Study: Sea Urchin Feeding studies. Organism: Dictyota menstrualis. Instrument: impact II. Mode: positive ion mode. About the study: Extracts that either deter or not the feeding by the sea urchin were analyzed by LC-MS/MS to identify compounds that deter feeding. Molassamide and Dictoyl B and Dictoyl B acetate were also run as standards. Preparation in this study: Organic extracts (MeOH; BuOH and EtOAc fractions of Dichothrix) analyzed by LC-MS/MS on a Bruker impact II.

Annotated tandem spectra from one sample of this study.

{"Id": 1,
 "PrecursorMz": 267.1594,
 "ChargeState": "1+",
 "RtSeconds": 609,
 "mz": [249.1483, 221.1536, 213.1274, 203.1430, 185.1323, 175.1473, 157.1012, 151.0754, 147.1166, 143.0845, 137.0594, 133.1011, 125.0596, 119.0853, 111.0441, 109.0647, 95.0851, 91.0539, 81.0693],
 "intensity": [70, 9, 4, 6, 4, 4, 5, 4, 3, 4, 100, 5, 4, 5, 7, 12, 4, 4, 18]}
The ion is C15H23O4+. (p = 1.00).
Annotated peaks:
  249.1483 C15H21O3+ (H2O lost)
  221.1536 C14H21O2+ (CH2O2 lost)
  203.1430 C14H19O+ (CH2O2 + H2O lost)
  151.0754 C9H11O2+
  137.0594 C8H9O2+
  125.0596 C7H9O2+
  119.0853 C9H11+
  111.0441 C6H7O2+
  109.0647 C7H9O+
  95.0851 C7H11+
  81.0693 C6H9+

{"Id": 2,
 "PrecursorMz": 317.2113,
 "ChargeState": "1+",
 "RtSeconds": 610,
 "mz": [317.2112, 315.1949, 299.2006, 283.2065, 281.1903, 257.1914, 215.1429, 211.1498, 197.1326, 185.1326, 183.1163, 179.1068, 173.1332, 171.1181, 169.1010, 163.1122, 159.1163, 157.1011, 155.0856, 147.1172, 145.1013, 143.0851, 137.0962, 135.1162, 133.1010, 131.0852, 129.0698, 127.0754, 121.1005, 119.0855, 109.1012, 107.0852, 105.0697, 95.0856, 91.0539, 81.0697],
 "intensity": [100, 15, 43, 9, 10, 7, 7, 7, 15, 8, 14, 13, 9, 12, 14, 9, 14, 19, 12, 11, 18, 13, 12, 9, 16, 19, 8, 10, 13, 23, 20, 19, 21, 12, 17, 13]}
The ion is C20H29O3+. (p = 1.00).
Annotated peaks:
  317.2112 C20H29O3+ precursor
  299.2006 C20H27O2+ (H2O lost)
  281.1903 C20H25O+ (2 H2O lost)
  215.1429 C15H19O+
  197.1326 C15H17+
  179.1068 C11H15O2+
  163.1122 C11H15O+
  155.0856 C12H11+
  143.0851 C11H11+
  137.0962 C9H13O+
  135.1162 C10H15+
  129.0698 C10H9+
  127.0754 C7H11O2+
  119.0855 C9H11+
  109.1012 C8H13+
  107.0852 C8H11+
  105.0697 C8H9+
  95.0856 C7H11+
  91.0539 C7H7+
  81.0697 C6H9+

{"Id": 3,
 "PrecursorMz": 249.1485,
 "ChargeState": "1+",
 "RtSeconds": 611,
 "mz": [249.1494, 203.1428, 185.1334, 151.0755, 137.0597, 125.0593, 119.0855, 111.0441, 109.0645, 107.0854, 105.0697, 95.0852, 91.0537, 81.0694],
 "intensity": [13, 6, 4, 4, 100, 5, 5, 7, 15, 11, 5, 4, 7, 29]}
The ion is C15H21O3+. (p = 1.00).
Annotated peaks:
  249.1494 C15H21O3+ precursor
  203.1428 C14H19O+ (CH2O2 lost)
  151.0755 C9H11O2+ (C6H10O lost)
  137.0597 C8H9O2+
  125.0593 C7H9O2+
  119.0855 C9H11+
  111.0441 C6H7O2+
  109.0645 C7H9O+
  107.0854 C8H11+
  105.0697 C8H9+
  95.0852 C7H11+
  91.0537 C7H7+
  81.0694 C6H9+

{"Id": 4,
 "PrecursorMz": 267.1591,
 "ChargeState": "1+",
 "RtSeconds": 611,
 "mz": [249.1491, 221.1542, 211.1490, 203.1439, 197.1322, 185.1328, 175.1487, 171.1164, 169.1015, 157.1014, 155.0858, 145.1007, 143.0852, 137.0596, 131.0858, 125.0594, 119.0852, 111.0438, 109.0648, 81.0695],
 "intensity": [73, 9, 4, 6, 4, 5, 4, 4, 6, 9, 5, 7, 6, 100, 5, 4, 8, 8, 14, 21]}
The ion is C15H23O4+. (p = 1.00).
Annotated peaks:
  249.1491 C15H21O3+ (H2O lost)
  221.1542 C14H21O2+ (CH2O2 lost)
  155.0858 C12H11+
  143.0852 C11H11+
  137.0596 C8H9O2+
  125.0594 C7H9O2+
  119.0852 C9H11+
  111.0438 C6H7O2+
  109.0648 C7H9O+
  81.0695 C6H9+

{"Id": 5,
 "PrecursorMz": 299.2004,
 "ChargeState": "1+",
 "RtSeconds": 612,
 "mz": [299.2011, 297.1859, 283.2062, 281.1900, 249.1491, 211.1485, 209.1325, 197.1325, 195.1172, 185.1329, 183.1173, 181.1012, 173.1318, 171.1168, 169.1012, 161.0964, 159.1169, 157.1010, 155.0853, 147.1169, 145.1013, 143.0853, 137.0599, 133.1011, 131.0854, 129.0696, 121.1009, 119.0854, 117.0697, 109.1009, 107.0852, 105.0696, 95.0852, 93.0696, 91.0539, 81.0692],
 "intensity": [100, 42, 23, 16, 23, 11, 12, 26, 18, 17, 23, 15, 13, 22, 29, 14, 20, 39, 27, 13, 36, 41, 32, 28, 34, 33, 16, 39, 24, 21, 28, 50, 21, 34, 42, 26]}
The ion is C20H27O2+. (p = 1.00).
Annotated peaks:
  299.2011 C20H27O2+ precursor
  281.1900 C20H25O+ (H2O lost)
  211.1485 C16H19+ (C4H8O2 lost)
  209.1325 C16H17+ (C4H10O2 lost)
  197.1325 C15H17+
  195.1172 C15H15+
  181.1012 C14H13+
  173.1318 C13H17+
  161.0964 C11H13O+
  155.0853 C12H11+
  143.0853 C11H11+
  137.0599 C8H9O2+
  129.0696 C10H9+
  119.0854 C9H11+
  117.0697 C9H9+
  109.1009 C8H13+
  107.0852 C8H11+
  105.0696 C8H9+
  95.0852 C7H11+
  93.0696 C7H9+
  91.0539 C7H7+
  81.0692 C6H9+

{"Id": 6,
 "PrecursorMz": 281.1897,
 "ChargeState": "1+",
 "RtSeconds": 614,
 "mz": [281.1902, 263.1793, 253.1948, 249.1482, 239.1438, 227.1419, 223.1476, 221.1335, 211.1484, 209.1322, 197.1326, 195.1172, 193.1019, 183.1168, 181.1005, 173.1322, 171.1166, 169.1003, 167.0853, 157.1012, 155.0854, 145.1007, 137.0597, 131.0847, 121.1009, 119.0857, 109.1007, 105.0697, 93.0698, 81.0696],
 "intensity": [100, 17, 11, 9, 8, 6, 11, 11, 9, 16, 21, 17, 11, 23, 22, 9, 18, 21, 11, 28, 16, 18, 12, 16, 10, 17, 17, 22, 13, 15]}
The ion is C20H25O+. (p = 0.94).
Annotated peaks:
  281.1902 C20H25O+ precursor
  263.1793 C20H23+ (H2O lost)
  253.1948 C19H25+ (CO lost)
  227.1419 C16H19O+ (C4H6 lost)
  223.1476 C17H19+ (C3H6O lost)
  211.1484 C16H19+ (C4H6O lost)
  209.1322 C16H17+ (C4H8O lost)
  197.1326 C15H17+ (C5H8O lost)
  195.1172 C15H15+ (C5H10O lost)
  181.1005 C14H13+
  173.1322 C13H17+
  167.0853 C13H11+
  155.0854 C12H11+
  119.0857 C9H11+
  109.1007 C8H13+
  105.0697 C8H9+
  93.0698 C7H9+
  81.0696 C6H9+

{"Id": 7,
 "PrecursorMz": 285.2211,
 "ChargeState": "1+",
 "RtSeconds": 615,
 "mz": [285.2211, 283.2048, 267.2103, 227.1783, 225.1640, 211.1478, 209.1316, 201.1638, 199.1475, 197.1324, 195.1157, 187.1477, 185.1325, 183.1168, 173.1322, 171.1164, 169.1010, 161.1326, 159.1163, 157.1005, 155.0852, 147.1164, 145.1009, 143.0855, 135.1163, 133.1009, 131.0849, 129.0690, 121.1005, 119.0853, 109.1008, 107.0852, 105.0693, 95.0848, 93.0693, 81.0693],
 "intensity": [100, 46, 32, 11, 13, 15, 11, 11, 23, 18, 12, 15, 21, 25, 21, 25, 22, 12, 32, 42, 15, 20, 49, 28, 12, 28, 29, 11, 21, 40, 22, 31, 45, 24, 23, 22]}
The ion is C20H29O+. (p = 1.00).
Annotated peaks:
  285.2211 C20H29O+ precursor
  267.2103 C20H27+ (H2O lost)
  227.1783 C17H23+ (C3H6O lost)
  225.1640 C17H21+ (C3H8O lost)
  211.1478 C16H19+ (C4H10O lost)
  201.1638 C15H21+ (C5H8O lost)
  199.1475 C15H19+ (C5H10O lost)
  197.1324 C15H17+ (C5H12O lost)
  187.1477 C14H19+ (C6H10O lost)
  173.1322 C13H17+
  161.1326 C12H17+
  155.0852 C12H11+
  143.0855 C11H11+
  135.1163 C10H15+
  129.0690 C10H9+
  119.0853 C9H11+
  109.1008 C8H13+
  107.0852 C8H11+
  105.0693 C8H9+
  95.0848 C7H11+
  93.0693 C7H9+
  81.0693 C6H9+

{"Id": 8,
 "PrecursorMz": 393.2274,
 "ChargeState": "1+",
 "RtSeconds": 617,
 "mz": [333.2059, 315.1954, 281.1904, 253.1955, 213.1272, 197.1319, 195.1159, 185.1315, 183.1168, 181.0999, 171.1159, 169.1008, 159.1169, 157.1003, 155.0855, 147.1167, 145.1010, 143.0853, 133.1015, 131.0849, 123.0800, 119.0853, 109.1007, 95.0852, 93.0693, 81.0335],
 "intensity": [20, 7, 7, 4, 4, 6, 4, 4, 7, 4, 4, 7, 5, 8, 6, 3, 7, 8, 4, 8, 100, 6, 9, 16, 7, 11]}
The ion is C22H33O6+. (p = 0.93).
Annotated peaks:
  333.2059 C20H29O4+ (C2H4O2 lost)
  315.1954 C20H27O3+ (C2H6O3 lost)
  281.1904 C20H25O+
  253.1955 C19H25+
  197.1319 C15H17+
  195.1159 C15H15+
  155.0855 C12H11+
  143.0853 C11H11+
  123.0800 C8H11O+
  119.0853 C9H11+
  109.1007 C8H13+
  95.0852 C7H11+
  93.0693 C7H9+
  81.0335 C5H5O+

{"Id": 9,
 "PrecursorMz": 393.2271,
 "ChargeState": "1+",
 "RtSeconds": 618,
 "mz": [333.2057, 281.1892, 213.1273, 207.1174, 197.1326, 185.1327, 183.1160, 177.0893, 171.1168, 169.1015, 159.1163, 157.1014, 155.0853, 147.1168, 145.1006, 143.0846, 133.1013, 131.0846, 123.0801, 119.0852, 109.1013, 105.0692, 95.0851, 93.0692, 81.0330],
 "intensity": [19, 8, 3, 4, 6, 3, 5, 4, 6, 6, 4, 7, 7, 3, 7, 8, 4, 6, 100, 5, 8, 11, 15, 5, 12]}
The ion is C22H33O6+. (p = 0.93).
Annotated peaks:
  333.2057 C20H29O4+ (C2H4O2 lost)
  281.1892 C20H25O+
  197.1326 C15H17+
  155.0853 C12H11+
  143.0846 C11H11+
  123.0801 C8H11O+
  119.0852 C9H11+
  109.1013 C8H13+
  105.0692 C8H9+
  95.0851 C7H11+
  93.0692 C7H9+
  81.0330 C5H5O+

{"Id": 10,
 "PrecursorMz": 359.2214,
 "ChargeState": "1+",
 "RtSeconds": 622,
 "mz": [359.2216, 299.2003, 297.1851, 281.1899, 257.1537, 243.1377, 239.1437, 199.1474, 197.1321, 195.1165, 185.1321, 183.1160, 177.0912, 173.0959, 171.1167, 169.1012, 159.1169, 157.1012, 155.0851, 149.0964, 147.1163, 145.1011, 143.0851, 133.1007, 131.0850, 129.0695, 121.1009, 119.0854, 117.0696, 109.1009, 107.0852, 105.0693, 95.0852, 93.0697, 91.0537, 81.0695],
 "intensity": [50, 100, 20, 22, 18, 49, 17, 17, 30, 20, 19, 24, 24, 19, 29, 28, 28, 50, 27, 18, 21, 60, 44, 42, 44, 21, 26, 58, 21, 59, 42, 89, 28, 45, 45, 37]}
The ion is C22H31O4+. (p = 1.00).
Annotated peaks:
  359.2216 C22H31O4+ precursor
  299.2003 C20H27O2+ (C2H4O2 lost)
  297.1851 C20H25O2+ (C2H6O2 lost)
  281.1899 C20H25O+ (C2H6O3 lost)
  257.1537 C17H21O2+
  243.1377 C16H19O2+
  239.1437 C17H19O+
  199.1474 C15H19+
  197.1321 C15H17+
  195.1165 C15H15+
  177.0912 C11H13O2+
  173.0959 C12H13O+
  155.0851 C12H11+
  149.0964 C10H13O+
  143.0851 C11H11+
  129.0695 C10H9+
  119.0854 C9H11+
  117.0696 C9H9+
  109.1009 C8H13+
  107.0852 C8H11+
  105.0693 C8H9+
  95.0852 C7H11+
  93.0697 C7H9+
  91.0537 C7H7+
  81.0695 C6H9+

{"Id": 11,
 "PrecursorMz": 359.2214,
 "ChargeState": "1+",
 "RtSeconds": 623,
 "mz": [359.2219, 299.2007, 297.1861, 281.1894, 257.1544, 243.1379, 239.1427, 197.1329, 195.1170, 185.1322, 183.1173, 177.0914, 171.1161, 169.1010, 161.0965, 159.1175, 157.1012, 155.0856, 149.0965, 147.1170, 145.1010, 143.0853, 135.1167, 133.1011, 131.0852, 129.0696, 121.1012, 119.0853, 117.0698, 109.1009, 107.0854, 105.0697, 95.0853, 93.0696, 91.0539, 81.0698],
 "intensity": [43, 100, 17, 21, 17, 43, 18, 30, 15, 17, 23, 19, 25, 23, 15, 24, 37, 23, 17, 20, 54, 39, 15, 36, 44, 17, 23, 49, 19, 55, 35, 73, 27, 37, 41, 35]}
The ion is C22H31O4+. (p = 1.00).
Annotated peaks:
  359.2219 C22H31O4+ precursor
  299.2007 C20H27O2+ (C2H4O2 lost)
  281.1894 C20H25O+ (C2H6O3 lost)
  257.1544 C17H21O2+
  243.1379 C16H19O2+
  239.1427 C17H19O+
  197.1329 C15H17+
  195.1170 C15H15+
  177.0914 C11H13O2+
  161.0965 C11H13O+
  155.0856 C12H11+
  149.0965 C10H13O+
  143.0853 C11H11+
  135.1167 C10H15+
  129.0696 C10H9+
  119.0853 C9H11+
  117.0698 C9H9+
  109.1009 C8H13+
  107.0854 C8H11+
  105.0697 C8H9+
  95.0853 C7H11+
  93.0696 C7H9+
  91.0539 C7H7+
  81.0698 C6H9+

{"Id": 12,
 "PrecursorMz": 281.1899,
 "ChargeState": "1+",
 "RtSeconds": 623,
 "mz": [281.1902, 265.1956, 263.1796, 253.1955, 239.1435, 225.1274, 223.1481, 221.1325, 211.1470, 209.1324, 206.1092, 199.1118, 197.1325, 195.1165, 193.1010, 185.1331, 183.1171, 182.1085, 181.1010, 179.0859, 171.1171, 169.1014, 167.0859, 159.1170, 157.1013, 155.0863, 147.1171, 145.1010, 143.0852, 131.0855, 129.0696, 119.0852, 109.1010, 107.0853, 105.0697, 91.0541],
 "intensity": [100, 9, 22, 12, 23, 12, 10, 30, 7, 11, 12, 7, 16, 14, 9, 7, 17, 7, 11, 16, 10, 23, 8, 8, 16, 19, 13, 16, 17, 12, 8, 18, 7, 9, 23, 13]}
The ion is C20H25O+. (p = 0.94).
Annotated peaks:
  281.1902 C20H25O+ precursor
  263.1796 C20H23+ (H2O lost)
  253.1955 C19H25+ (CO lost)
  239.1435 C17H19O+ (C3H6 lost)
  225.1274 C16H17O+ (C4H8 lost)
  223.1481 C17H19+ (C3H6O lost)
  221.1325 C17H17+ (C3H8O lost)
  211.1470 C16H19+ (C4H6O lost)
  209.1324 C16H17+ (C4H8O lost)
  206.1092 C16H14+•
  199.1118 C14H15O+ (C6H10 lost)
  197.1325 C15H17+ (C5H8O lost)
  195.1165 C15H15+ (C5H10O lost)
  193.1010 C15H13+ (C5H12O lost)
  182.1085 C14H14+•
  181.1010 C14H13+
  179.0859 C14H11+
  167.0859 C13H11+
  143.0852 C11H11+
  129.0696 C10H9+
  119.0852 C9H11+
  109.1010 C8H13+
  107.0853 C8H11+
  105.0697 C8H9+
  91.0541 C7H7+

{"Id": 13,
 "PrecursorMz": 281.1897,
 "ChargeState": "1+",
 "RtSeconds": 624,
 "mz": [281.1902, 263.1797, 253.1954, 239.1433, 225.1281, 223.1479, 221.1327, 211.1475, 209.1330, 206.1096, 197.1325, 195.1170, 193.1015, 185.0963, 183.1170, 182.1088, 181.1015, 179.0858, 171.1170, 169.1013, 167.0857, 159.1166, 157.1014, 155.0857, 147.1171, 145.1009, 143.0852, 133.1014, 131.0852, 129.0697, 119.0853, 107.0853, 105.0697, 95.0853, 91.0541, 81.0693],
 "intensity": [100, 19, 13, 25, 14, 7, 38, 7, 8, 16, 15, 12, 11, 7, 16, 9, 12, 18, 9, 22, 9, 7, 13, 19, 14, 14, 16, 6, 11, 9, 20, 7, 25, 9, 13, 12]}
The ion is C20H25O+. (p = 0.94).
Annotated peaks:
  281.1902 C20H25O+ precursor
  263.1797 C20H23+ (H2O lost)
  253.1954 C19H25+ (CO lost)
  239.1433 C17H19O+ (C3H6 lost)
  223.1479 C17H19+ (C3H6O lost)
  221.1327 C17H17+ (C3H8O lost)
  211.1475 C16H19+ (C4H6O lost)
  209.1330 C16H17+ (C4H8O lost)
  206.1096 C16H14+•
  197.1325 C15H17+ (C5H8O lost)
  195.1170 C15H15+ (C5H10O lost)
  193.1015 C15H13+ (C5H12O lost)
  185.0963 C13H13O+ (C7H12 lost)
  182.1088 C14H14+•
  181.1015 C14H13+
  179.0858 C14H11+
  167.0857 C13H11+
  155.0857 C12H11+
  143.0852 C11H11+
  129.0697 C10H9+
  119.0853 C9H11+
  107.0853 C8H11+
  105.0697 C8H9+
  95.0853 C7H11+
  91.0541 C7H7+
  81.0693 C6H9+

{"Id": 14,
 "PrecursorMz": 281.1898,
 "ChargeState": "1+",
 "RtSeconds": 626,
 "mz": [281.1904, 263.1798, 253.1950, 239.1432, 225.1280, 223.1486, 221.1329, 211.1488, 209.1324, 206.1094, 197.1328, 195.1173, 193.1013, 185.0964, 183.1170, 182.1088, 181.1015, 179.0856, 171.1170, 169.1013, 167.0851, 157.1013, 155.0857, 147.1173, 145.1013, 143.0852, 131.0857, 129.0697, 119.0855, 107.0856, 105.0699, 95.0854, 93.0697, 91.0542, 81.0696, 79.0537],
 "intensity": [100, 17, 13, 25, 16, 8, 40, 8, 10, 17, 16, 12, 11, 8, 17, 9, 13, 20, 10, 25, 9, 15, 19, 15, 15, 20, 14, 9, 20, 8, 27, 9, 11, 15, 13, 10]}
The ion is C20H25O+. (p = 0.94) Possibly an in-source product of 11.
Annotated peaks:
  281.1904 C20H25O+ precursor
  263.1798 C20H23+ (H2O lost)
  253.1950 C19H25+ (CO lost)
  239.1432 C17H19O+ (C3H6 lost)
  225.1280 C16H17O+ (C4H8 lost)
  223.1486 C17H19+ (C3H6O lost)
  221.1329 C17H17+ (C3H8O lost)
  209.1324 C16H17+ (C4H8O lost)
  206.1094 C16H14+•
  197.1328 C15H17+ (C5H8O lost)
  195.1173 C15H15+ (C5H10O lost)
  193.1013 C15H13+ (C5H12O lost)
  185.0964 C13H13O+ (C7H12 lost)
  182.1088 C14H14+•
  181.1015 C14H13+
  179.0856 C14H11+
  167.0851 C13H11+
  155.0857 C12H11+
  143.0852 C11H11+
  129.0697 C10H9+
  119.0855 C9H11+
  107.0856 C8H11+
  105.0699 C8H9+
  95.0854 C7H11+
  93.0697 C7H9+
  91.0542 C7H7+
  81.0696 C6H9+
  79.0537 C6H7+

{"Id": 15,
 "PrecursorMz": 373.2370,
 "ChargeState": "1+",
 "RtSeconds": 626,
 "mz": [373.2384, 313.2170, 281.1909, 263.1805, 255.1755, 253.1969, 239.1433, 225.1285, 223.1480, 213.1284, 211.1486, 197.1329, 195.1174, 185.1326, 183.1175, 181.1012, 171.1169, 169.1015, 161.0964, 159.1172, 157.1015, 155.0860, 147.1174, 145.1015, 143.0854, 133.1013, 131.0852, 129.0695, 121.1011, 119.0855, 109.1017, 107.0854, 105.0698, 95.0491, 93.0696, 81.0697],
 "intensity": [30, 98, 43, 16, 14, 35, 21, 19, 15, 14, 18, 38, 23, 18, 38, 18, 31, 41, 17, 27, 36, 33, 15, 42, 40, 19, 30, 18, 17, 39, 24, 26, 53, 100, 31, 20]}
The ion is C23H33O4+. (p = 1.00).
Annotated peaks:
  373.2384 C23H33O4+ precursor
  313.2170 C21H29O2+ (C2H4O2 lost)
  239.1433 C17H19O+
  223.1480 C17H19+
  211.1486 C16H19+
  197.1329 C15H17+
  195.1174 C15H15+
  181.1012 C14H13+
  161.0964 C11H13O+
  155.0860 C12H11+
  143.0854 C11H11+
  129.0695 C10H9+
  119.0855 C9H11+
  109.1017 C8H13+
  107.0854 C8H11+
  105.0698 C8H9+
  95.0491 C6H7O+
  93.0696 C7H9+
  81.0697 C6H9+

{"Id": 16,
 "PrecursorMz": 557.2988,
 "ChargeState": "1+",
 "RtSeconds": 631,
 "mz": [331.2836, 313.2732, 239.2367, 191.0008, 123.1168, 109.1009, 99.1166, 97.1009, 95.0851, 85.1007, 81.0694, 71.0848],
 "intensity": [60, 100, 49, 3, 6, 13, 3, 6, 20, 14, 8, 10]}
C25H49O11S+; most likely C25H48O11S as [M+H]+. No structure assigned. Likely class: Glycerolipids. (p = 0.95).
Annotated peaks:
  331.2836 C19H39O4+
  313.2732 C19H37O3+
  239.2367 C16H31O+
  123.1168 C9H15+
  109.1009 C8H13+
  97.1009 C7H13+
  95.0851 C7H11+
  85.1007 C6H13+
  81.0694 C6H9+
  71.0848 C5H11+

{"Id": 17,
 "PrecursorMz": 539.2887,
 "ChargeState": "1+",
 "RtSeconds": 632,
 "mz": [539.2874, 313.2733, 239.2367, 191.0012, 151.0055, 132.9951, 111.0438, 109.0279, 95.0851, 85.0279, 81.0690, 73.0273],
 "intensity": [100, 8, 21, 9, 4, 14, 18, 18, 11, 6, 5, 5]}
The ion is C25H47O10S+. This ion alone may not settle the call. (p = 0.93).
Annotated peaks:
  539.2874 C25H47O10S+ precursor
  313.2733 C19H37O3+
  239.2367 C16H31O+
  191.0012 C6H7O5S+
  151.0055 C4H7O4S+
  132.9951 C4H5O3S+
  111.0438 C6H7O2+
  109.0279 C6H5O2+
  95.0851 C7H11+
  85.0279 C4H5O2+
  81.0690 C6H9+
  73.0273 C3H5O2+

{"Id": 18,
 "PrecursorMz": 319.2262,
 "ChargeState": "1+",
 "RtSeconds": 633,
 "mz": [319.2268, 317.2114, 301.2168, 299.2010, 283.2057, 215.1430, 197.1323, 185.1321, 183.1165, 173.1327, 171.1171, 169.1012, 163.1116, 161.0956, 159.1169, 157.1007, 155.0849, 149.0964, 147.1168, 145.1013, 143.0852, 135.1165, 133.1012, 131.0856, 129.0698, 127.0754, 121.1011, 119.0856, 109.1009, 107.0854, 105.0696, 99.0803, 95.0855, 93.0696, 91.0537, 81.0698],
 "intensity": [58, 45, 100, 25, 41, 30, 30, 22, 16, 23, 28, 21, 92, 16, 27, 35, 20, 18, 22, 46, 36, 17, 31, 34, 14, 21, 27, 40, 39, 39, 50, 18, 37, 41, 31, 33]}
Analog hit: pregnenolone | CC(=O)C1CCC2C3CC=C4CC(O)CCC4(C)C3CCC12C | [M+H]+ | delta +1.9793 | +O -CH2. 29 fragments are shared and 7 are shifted. Ion C20H31O3+, neutral C20H30O3. Treat the relationship as a lead only.
Annotated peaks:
  319.2268 C20H31O3+ precursor
  301.2168 C20H29O2+ (H2O lost)
  283.2057 C20H27O+ (2 H2O lost)
  215.1430 C15H19O+
  173.1327 C13H17+
  163.1116 C11H15O+
  161.0956 C11H13O+
  149.0964 C10H13O+
  143.0852 C11H11+
  135.1165 C10H15+
  129.0698 C10H9+
  119.0856 C9H11+
  109.1009 C8H13+
  107.0854 C8H11+
  105.0696 C8H9+
  95.0855 C7H11+
  93.0696 C7H9+
  91.0537 C7H7+
  81.0698 C6H9+
